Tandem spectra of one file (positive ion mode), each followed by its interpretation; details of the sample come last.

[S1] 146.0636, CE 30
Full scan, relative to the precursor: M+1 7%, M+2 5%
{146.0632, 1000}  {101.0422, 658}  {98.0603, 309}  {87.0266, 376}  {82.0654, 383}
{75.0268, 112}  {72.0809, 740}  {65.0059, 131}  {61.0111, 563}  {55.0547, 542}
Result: Composition C6H12NOS+; not identified further. Class: Sulfoxides. Confidence 1.00. It comes off at 776 s.
Peak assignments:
  55.0547 C4H7+ loss of C2H5NOS
  61.0111 C2H5S+ loss of C4H7NO
  65.0059 CH5OS+ loss of C5H7N
  72.0809 C4H10N+ loss of C2H2OS
  75.0268 C3H7S+ loss of C3H5NO
  82.0654 C5H8N+ loss of CH4OS
  87.0266 C4H7S+ loss of C2H5NO
  98.0603 C5H8NO+ loss of CH4S
  101.0422 C5H9S+ loss of CH3NO
  146.0632 C6H12NOS+ precursor

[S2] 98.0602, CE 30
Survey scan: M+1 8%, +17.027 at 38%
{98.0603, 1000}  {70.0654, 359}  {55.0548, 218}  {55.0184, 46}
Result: Composition C5H8NO+; not identified further. May be an in-source fragment. Confidence 1.00. It comes off at 777 s.
Peak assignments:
  55.0184 C3H3O+ loss of C2H5N
  55.0548 C4H7+ loss of HNCO
  70.0654 C4H8N+ loss of CO
  98.0603 C5H8NO+ precursor

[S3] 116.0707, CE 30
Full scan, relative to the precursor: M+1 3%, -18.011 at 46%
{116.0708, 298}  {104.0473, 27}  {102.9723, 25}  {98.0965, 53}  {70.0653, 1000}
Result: Composition C5H10NO2+; not identified further. Class: Carboxylic acids and derivatives. May be an in-source fragment. Confidence 1.00. It comes off at 777 s.
Peak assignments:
  70.0653 C4H8N+ loss of CH2O2
  116.0708 C5H10NO2+ precursor

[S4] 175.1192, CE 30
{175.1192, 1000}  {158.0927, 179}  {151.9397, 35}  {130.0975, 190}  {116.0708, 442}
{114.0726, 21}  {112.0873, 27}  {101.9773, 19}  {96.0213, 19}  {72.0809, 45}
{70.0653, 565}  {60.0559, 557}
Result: Level 2: Arginine | C6H14N4O2 | [M+H]+ | NC(N)=NCCCC(N)C(=O)O. Class: Organic acids and derivatives / Carboxylic acids and derivatives. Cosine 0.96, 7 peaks. It comes off at 777 s.
Peak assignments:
  70.0653 C4H8N+ loss of C2H7N3O2
  72.0809 C4H10N+ loss of C2H5N3O2
  112.0873 C5H10N3+ loss of CH5NO2
  116.0708 C5H10NO2+ (*CCCC(N)C(=O)O)
  130.0975 C5H12N3O+ loss of CH3NO
  158.0927 C6H12N3O2+ loss of NH3
  175.1192 C6H15N4O2+ precursor

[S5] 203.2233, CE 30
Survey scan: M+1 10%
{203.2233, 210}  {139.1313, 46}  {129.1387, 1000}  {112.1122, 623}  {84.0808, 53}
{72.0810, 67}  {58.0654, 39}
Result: Spermine, C10H26N4, [M+H]+, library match (level 2). SMILES NCCCNCCCCNCCCN. Class: Organic nitrogen compounds / Organonitrogen compounds. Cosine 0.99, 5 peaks. It comes off at 777 s.
Peak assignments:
  58.0654 C3H8N+ loss of C7H19N3
  72.0810 C4H10N+ loss of C6H17N3
  84.0808 C5H10N+ loss of C5H17N3
  129.1387 C7H17N2+ (*CCCCNCCCN)
  203.2233 C10H27N4+ precursor

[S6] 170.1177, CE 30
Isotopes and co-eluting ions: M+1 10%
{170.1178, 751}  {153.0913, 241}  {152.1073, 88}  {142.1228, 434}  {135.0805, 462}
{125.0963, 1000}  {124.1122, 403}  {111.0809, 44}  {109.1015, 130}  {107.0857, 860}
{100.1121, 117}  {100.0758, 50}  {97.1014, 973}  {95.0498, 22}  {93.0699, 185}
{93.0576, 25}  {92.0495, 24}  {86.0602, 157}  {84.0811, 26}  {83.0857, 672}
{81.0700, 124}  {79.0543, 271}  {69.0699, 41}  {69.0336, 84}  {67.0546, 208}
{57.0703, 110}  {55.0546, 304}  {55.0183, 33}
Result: Composition C9H16NO2+; not identified further. Confidence 1.00. It comes off at 778 s.
Peak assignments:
  55.0546 C4H7+ loss of C5H9NO2
  57.0703 C4H9+ loss of C5H7NO2
  67.0546 C5H7+ loss of C4H9NO2
  69.0336 C4H5O+ loss of C5H11NO
  69.0699 C5H9+ loss of C4H7NO2
  79.0543 C6H7+ loss of C3H9NO2
  81.0700 C6H9+ loss of C3H7NO2
  83.0857 C6H11+ loss of C3H5NO2
  86.0602 C4H8NO+ loss of C5H8O
  93.0699 C7H9+ loss of C2H7NO2
  97.1014 C7H13+ loss of C2H3NO2
  100.0758 C5H10NO+ loss of C4H6O
  100.1121 C6H14N+ loss of C3H2O2
  107.0857 C8H11+ loss of CH5NO2
  109.1015 C8H13+ loss of CH3NO2
  111.0809 C7H11O+ loss of C2H5NO
  124.1122 C8H14N+ loss of CH2O2
  125.0963 C8H13O+ loss of CH3NO
  135.0805 C9H11O+ loss of H2O + NH3
  142.1228 C8H16NO+ loss of CO
  152.1073 C9H14NO+ loss of H2O
  153.0913 C9H13O2+ loss of NH3
  170.1178 C9H16NO2+ precursor

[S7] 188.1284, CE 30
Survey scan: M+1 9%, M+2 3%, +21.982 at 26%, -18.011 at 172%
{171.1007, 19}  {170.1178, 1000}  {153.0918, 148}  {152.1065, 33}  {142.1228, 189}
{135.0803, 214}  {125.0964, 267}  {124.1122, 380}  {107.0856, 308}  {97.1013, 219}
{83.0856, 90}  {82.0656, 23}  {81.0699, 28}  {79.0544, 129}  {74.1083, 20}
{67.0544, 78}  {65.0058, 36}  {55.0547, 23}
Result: Level 3: related to the [M+H]+ ion of Azelaic acid, O=C(O)CCCCCCCC(=O)O, with +HN -O (-0.9840 Da). So [M+H]+ of C9H17NO3. Treat the relationship as a lead only. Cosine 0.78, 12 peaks. It comes off at 778 s.
Peak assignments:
  55.0547 C4H7+ loss of C5H11NO3
  67.0544 C5H7+ loss of C4H11NO3
  79.0544 C6H7+ loss of C3H11NO3
  81.0699 C6H9+ loss of C3H9NO3
  82.0656 C5H8N+ loss of C4H10O3
  83.0856 C6H11+ loss of C3H7NO3
  97.1013 C7H13+ loss of C2H5NO3
  107.0856 C8H11+ loss of CH7NO3
  124.1122 C8H14N+ loss of CH2O2 + H2O
  125.0964 C8H13O+ loss of CH5NO2
  135.0803 C9H11O+ loss of 2 H2O + NH3
  142.1228 C8H16NO+ loss of CH2O2
  152.1065 C9H14NO+ loss of 2 H2O
  153.0918 C9H13O2+ loss of H2O + NH3
  170.1178 C9H16NO2+ loss of H2O

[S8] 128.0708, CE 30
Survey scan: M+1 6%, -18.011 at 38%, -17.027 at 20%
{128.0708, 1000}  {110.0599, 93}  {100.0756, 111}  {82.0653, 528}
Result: Composition C6H10NO2+; not identified further. Confidence 1.00. It comes off at 778 s.
Peak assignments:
  82.0653 C5H8N+ loss of CH2O2
  100.0756 C5H10NO+ loss of CO
  110.0599 C6H8NO+ loss of H2O
  128.0708 C6H10NO2+ precursor

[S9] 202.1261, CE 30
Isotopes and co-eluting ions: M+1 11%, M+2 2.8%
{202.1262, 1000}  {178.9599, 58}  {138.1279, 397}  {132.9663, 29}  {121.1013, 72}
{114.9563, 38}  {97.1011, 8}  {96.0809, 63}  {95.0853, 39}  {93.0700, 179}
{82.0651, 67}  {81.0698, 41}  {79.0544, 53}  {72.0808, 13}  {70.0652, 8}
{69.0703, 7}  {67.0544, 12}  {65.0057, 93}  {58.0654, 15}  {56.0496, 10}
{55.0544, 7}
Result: Level 3: C10H19NOS | [M+H]+ | 9-methanesulfinylnonanenitrile or isomer | CS(=O)CCCCCCCCC#N. Belongs to Sulfoxides. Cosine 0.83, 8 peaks. It comes off at 779 s.
Peak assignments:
  79.0544 C6H7+ loss of C4H13NOS
  81.0698 C6H9+ loss of C4H11NOS
  82.0651 C5H8N+ loss of C5H12OS
  93.0700 C7H9+ loss of C3H11NOS
  95.0853 C7H11+ loss of C3H9NOS
  96.0809 C6H10N+ loss of C4H10OS
  121.1013 C9H13+ loss of CH7NOS
  138.1279 C9H16N+ loss of CH4OS
  202.1262 C10H20NOS+ precursor

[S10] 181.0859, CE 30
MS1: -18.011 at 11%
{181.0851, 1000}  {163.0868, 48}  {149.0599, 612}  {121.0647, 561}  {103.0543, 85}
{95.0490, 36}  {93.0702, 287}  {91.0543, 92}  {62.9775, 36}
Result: Composition C10H13O3+; not identified further. Confidence 1.00. It comes off at 779 s.
Candidates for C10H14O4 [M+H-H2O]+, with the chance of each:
  1-(4-hydroxy-3,5-dimethoxyphenyl)ethanol, COc1cc(C(C)O)cc(OC)c1O (18%)
  4-(2-hydroxyethyl)-2,6-dimethoxyphenol, COc1cc(CCO)cc(OC)c1O (4%)
  something else (78%)
Peak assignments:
  91.0543 C7H7+ loss of C3H6O3
  93.0702 C7H9+ loss of C3H4O3
  95.0490 C6H7O+ loss of C4H6O2
  103.0543 C8H7+ loss of C2H6O3
  121.0647 C8H9O+ loss of C2H4O2
  149.0599 C9H9O2+ loss of CH4O
  181.0851 C10H13O3+ precursor

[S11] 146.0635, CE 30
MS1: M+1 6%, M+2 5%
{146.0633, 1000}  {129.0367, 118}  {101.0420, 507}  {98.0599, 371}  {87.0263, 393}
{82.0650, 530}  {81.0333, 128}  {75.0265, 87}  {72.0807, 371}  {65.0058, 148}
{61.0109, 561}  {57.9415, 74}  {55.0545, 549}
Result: Composition C6H12NOS+; not identified further. Class: Sulfoxides. Confidence 1.00. It comes off at 780 s.
Peak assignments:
  55.0545 C4H7+ loss of C2H5NOS
  61.0109 C2H5S+ loss of C4H7NO
  65.0058 CH5OS+ loss of C5H7N
  72.0807 C4H10N+ loss of C2H2OS
  75.0265 C3H7S+ loss of C3H5NO
  81.0333 C5H5O+ loss of CH7NS
  82.0650 C5H8N+ loss of CH4OS
  87.0263 C4H7S+ loss of C2H5NO
  98.0599 C5H8NO+ loss of CH4S
  101.0420 C5H9S+ loss of CH3NO
  129.0367 C6H9OS+ loss of NH3
  146.0633 C6H12NOS+ precursor

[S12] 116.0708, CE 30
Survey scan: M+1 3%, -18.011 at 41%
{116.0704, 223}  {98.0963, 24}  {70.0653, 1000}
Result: Composition C5H10NO2+; not identified further. Class: Carboxylic acids and derivatives. May be an in-source fragment. Confidence 1.00. It comes off at 780 s.
Peak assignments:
  70.0653 C4H8N+ loss of CH2O2
  116.0704 C5H10NO2+ precursor

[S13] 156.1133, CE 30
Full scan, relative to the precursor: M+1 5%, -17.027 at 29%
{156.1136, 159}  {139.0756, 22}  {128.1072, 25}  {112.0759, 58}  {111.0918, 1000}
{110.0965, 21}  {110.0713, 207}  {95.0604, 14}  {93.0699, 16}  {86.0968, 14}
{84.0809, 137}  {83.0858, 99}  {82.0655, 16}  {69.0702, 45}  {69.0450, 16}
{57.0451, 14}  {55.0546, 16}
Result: Composition C7H14N3O+; not identified further. Class: Carboxylic acids and derivatives. Confidence 0.98. It comes off at 780 s.
Peak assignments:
  69.0702 C5H9+ loss of C2H5N3O
  83.0858 C6H11+ loss of CH3N3O
  84.0809 C5H10N+ loss of C2H4N2O
  110.0713 C5H8N3+ loss of C2H6O
  111.0918 C6H11N2+ loss of CH3NO
  156.1136 C7H14N3O+ precursor

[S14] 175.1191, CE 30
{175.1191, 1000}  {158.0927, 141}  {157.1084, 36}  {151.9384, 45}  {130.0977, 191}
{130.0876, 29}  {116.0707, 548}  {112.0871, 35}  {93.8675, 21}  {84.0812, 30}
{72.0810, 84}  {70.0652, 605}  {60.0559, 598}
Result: [M+H]+ of Arginine (C6H14N4O2); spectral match. C(CCN=C(N)N)C(N)C(=O)O. Compound class: Organic acids and derivatives / Carboxylic acids and derivatives. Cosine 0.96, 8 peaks. It comes off at 781 s.
Peak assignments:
  70.0652 C4H8N+ loss of C2H7N3O2
  72.0810 C4H10N+ loss of C2H5N3O2
  112.0871 C5H10N3+ loss of CH5NO2
  116.0707 C5H10NO2+ (*CCCC(N)C(=O)O)
  130.0977 C5H12N3O+ loss of CH3NO
  157.1084 C6H13N4O+ loss of H2O
  158.0927 C6H12N3O2+ loss of NH3
  175.1191 C6H15N4O2+ precursor

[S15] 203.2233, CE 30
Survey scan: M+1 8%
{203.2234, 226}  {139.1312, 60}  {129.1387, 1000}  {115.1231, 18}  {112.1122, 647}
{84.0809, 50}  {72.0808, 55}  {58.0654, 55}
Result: [M+H]+ of Spermine (C10H26N4); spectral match. NCCCNCCCCNCCCN. Compound class: Organic nitrogen compounds / Organonitrogen compounds. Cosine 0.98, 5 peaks. It comes off at 781 s.
Peak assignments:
  58.0654 C3H8N+ loss of C7H19N3
  72.0808 C4H10N+ loss of C6H17N3
  84.0809 C5H10N+ loss of C5H17N3
  129.1387 C7H17N2+ (*CCCCNCCCN)
  203.2234 C10H27N4+ precursor

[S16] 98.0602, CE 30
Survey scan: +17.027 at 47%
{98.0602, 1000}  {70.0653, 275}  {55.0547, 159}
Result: Composition C5H8NO+; not identified further. May be an in-source fragment. Confidence 1.00. It comes off at 781 s.
Peak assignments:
  55.0547 C4H7+ loss of HNCO
  70.0653 C4H8N+ loss of CO
  98.0602 C5H8NO+ precursor

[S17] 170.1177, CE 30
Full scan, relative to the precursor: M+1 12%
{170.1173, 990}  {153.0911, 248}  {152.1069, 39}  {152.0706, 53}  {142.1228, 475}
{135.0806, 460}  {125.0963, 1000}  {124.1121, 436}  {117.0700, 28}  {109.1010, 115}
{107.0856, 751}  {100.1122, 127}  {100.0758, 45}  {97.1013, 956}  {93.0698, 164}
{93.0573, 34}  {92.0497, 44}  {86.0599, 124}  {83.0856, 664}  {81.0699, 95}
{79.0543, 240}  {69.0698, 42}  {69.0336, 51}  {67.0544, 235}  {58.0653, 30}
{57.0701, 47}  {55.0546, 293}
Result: Composition C9H16NO2+; not identified further. Confidence 1.00. It comes off at 781 s.
Peak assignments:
  55.0546 C4H7+ loss of C5H9NO2
  57.0701 C4H9+ loss of C5H7NO2
  67.0544 C5H7+ loss of C4H9NO2
  69.0336 C4H5O+ loss of C5H11NO
  69.0698 C5H9+ loss of C4H7NO2
  79.0543 C6H7+ loss of C3H9NO2
  81.0699 C6H9+ loss of C3H7NO2
  83.0856 C6H11+ loss of C3H5NO2
  86.0599 C4H8NO+ loss of C5H8O
  92.0497 C6H6N+ loss of C3H10O2
  93.0698 C7H9+ loss of C2H7NO2
  97.1013 C7H13+ loss of C2H3NO2
  100.0758 C5H10NO+ loss of C4H6O
  100.1122 C6H14N+ loss of C3H2O2
  107.0856 C8H11+ loss of CH5NO2
  109.1010 C8H13+ loss of CH3NO2
  124.1121 C8H14N+ loss of CH2O2
  125.0963 C8H13O+ loss of CH3NO
  135.0806 C9H11O+ loss of H2O + NH3
  142.1228 C8H16NO+ loss of CO
  153.0911 C9H13O2+ loss of NH3
  170.1173 C9H16NO2+ precursor

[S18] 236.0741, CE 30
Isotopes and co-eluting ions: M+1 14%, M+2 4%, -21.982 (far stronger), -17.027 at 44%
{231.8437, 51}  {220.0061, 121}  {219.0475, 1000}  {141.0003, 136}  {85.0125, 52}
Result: Composition C12H14NO2S+; not identified further. Confidence 0.94. It comes off at 782 s.
Peak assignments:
  141.0003 C6H5O2S+ loss of C6H9N
  219.0475 C12H11O2S+ loss of NH3

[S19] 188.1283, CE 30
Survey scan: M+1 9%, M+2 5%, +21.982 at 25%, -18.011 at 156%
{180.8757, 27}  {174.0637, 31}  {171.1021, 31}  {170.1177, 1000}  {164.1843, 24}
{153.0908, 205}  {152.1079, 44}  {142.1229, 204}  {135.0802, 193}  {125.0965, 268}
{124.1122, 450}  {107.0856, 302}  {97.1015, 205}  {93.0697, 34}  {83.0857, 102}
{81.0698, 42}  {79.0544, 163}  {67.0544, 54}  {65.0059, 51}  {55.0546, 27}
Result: Level 3: related to the [M+H]+ ion of Azelaic acid, O=C(O)CCCCCCCC(=O)O, with +HN -O (-0.9840 Da). That gives C9H17NO3 ([M+H]+). The formula is firmer than the structure. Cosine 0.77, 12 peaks. It comes off at 782 s.
Peak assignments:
  55.0546 C4H7+ loss of C5H11NO3
  67.0544 C5H7+ loss of C4H11NO3
  79.0544 C6H7+ loss of C3H11NO3
  81.0698 C6H9+ loss of C3H9NO3
  83.0857 C6H11+ loss of C3H7NO3
  93.0697 C7H9+ loss of C2H9NO3
  97.1015 C7H13+ loss of C2H5NO3
  107.0856 C8H11+ loss of CH7NO3
  124.1122 C8H14N+ loss of CH2O2 + H2O
  125.0965 C8H13O+ loss of CH5NO2
  135.0802 C9H11O+ loss of 2 H2O + NH3
  142.1229 C8H16NO+ loss of CH2O2
  152.1079 C9H14NO+ loss of 2 H2O
  153.0908 C9H13O2+ loss of H2O + NH3
  170.1177 C9H16NO2+ loss of H2O
  171.1021 C9H15O3+ loss of NH3

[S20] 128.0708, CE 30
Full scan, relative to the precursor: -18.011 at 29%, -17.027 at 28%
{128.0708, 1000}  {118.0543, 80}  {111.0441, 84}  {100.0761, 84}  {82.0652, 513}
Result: Composition C6H10NO2+; not identified further. Class: Carboxylic acids and derivatives. Confidence 0.99. It comes off at 782 s.
Candidates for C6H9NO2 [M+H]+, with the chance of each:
  3-Ethylidene-azetidine-2-carboxylic acid, CC=C1CNC1C(=O)O (14%)
  4-methyl-2,5-dihydro-1H-pyrrole-2-carboxylic acid, CC1=CC(C(=O)O)NC1 (4%)
  Baikiain, O=C(O)C1CC=CCN1 (3%)
  something else (79%)
Peak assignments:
  82.0652 C5H8N+ loss of CH2O2
  100.0761 C5H10NO+ loss of CO
  111.0441 C6H7O2+ loss of NH3
  128.0708 C6H10NO2+ precursor

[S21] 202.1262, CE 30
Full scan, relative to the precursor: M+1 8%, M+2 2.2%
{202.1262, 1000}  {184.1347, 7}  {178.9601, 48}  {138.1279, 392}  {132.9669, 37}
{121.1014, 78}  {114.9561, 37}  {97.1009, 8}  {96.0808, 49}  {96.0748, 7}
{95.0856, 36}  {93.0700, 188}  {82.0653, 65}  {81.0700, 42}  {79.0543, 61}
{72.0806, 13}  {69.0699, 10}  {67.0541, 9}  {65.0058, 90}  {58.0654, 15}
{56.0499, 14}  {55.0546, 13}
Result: C10H19NOS, [M+H]+: 9-methanesulfinylnonanenitrile or an isomer (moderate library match). CS(=O)CCCCCCCCC#N. Compound class: Organosulfur compounds / Sulfoxides. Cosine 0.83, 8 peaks. It comes off at 783 s.
Peak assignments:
  79.0543 C6H7+ loss of C4H13NOS
  81.0700 C6H9+ loss of C4H11NOS
  82.0653 C5H8N+ loss of C5H12OS
  93.0700 C7H9+ loss of C3H11NOS
  95.0856 C7H11+ loss of C3H9NOS
  96.0808 C6H10N+ loss of C4H10OS
  121.1014 C9H13+ loss of CH7NOS
  138.1279 C9H16N+ loss of CH4OS
  202.1262 C10H20NOS+ precursor

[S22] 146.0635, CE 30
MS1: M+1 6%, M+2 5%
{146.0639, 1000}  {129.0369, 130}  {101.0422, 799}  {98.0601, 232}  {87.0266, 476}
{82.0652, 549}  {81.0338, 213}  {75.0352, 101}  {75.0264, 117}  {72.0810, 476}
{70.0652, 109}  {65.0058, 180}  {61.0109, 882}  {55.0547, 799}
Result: Composition C6H12NOS+; not identified further. Class: Sulfoxides. Confidence 1.00. It comes off at 783 s.
Peak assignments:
  55.0547 C4H7+ loss of C2H5NOS
  61.0109 C2H5S+ loss of C4H7NO
  65.0058 CH5OS+ loss of C5H7N
  70.0652 C4H8N+ loss of C2H4OS
  72.0810 C4H10N+ loss of C2H2OS
  75.0264 C3H7S+ loss of C3H5NO
  81.0338 C5H5O+ loss of CH7NS
  82.0652 C5H8N+ loss of CH4OS
  87.0266 C4H7S+ loss of C2H5NO
  98.0601 C5H8NO+ loss of CH4S
  101.0422 C5H9S+ loss of CH3NO
  129.0369 C6H9OS+ loss of NH3
  146.0639 C6H12NOS+ precursor

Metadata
Organism or sample type: Arabidopsis thaliana
MS platform: Thermo Q Exactive HF hybrid Orbitrap
Material: plant tissue
Method: HILIC amide, positive mode
Study: Arabidopsis Nit1 knockout metabolomics
